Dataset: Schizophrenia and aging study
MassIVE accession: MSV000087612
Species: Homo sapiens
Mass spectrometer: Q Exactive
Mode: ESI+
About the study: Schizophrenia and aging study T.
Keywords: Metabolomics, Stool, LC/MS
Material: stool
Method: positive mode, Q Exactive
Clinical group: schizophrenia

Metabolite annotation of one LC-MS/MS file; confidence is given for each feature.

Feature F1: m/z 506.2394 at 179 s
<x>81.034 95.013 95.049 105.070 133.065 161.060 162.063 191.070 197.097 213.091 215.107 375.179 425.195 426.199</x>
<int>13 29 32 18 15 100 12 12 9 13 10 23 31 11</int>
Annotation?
Likely formula C26H32O9 ([M+NH4]+, ion C26H36NO9+). Estimated probability 0.98.
Peak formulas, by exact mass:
- 81.034 C5H5O+
- 95.013 C5H3O2+
- 95.049 C6H7O+
- 105.070 C8H9+
- 133.065 C9H9O+
- 161.060 C10H9O2+
- 191.070 C11H11O3+
- 197.097 C14H13O+
- 213.091 C14H13O2+
- 215.107 C14H15O2+
- 375.179 C21H27O6+ (loss of C5H9NO3)
- 425.195 C25H29O6+ (loss of CH7NO3)
Candidates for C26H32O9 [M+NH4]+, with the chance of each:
- Limonoate A-ring-lactone, CC1(C)OC2CC(=O)OCC23C1CC(=O)C1(C)C3CCC(C)(C(O)c2ccoc2)C12OC2C(=O)O: 7%
- CC1(C)OC(=O)CC(O)C2(C)C1CC(=O)C1(C)C2C(O)CC2(C)C(c3ccoc3)OC(=O)C3OC321: 4%
- not listed: 89%

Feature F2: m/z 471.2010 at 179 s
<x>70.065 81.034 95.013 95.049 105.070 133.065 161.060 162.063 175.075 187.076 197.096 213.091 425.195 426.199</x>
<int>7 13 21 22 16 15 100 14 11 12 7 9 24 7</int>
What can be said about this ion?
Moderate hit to Limonin, CC1(C)OC2CC(=O)OCC23C1CC(=O)C1(C)C3CCC2(C)C(c3ccoc3)OC(=O)C3OC321; C26H30O8 as [M+H]+. The formula is firmer than the structure.
Peak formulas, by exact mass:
- 81.034 C5H5O+
- 95.013 C5H3O2+
- 95.049 C6H7O+
- 105.070 C8H9+
- 133.065 C9H9O+
- 161.060 C10H9O2+
- 175.075 C11H11O2+
- 187.076 C12H11O2+
- 197.096 C14H13O+
- 213.091 C14H13O2+
- 425.195 C25H29O6+ (loss of CH2O2)

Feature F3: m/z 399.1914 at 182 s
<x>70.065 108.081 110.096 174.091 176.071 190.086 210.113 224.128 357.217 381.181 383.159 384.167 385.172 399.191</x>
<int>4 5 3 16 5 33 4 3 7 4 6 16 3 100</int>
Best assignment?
Likely formula C22H26N2O5 ([M+H]+, ion C22H27N2O5+). Estimated probability 0.80.
Peak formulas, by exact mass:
- 70.065 C4H8N+
- 108.081 C7H10N+
- 110.096 C7H12N+
- 174.091 C11H12NO+
- 176.071 C10H10NO2+
- 190.086 C11H12NO2+
- 210.113 C11H16NO3+ (loss of C11H11NO2)
- 224.128 C12H18NO3+ (loss of C10H9NO2)
- 381.181 C22H25N2O4+ (loss of H2O)
- 383.159 C21H23N2O5+ (loss of CH4)
- 384.167 C21H24N2O5+•
- 399.191 precursor

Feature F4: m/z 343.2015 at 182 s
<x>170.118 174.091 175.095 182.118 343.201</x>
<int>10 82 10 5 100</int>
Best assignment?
Likely formula C20H26N2O3 ([M+H]+, ion C20H27N2O3+). Estimated probability 0.96.
Peak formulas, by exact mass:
- 170.118 C9H16NO2+ (loss of C11H11NO)
- 174.091 C11H12NO+ (loss of C9H15NO2)
- 182.118 C10H16NO2+ (loss of C10H11NO)
- 343.201 precursor

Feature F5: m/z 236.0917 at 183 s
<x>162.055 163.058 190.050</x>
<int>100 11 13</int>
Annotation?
Likely formula C12H13NO4 ([M+H]+, ion C12H14NO4+). Estimated probability 0.93.
Peak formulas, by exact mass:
- 162.055 C9H8NO2+ (loss of C3H6O2)
- 190.050 C10H8NO3+ (loss of C2H6O)
Candidates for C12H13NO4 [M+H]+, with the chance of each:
- CCOC(=O)CC1C(=O)Nc2ccc(O)cc21 (in silico): 11%
- not listed: 89%
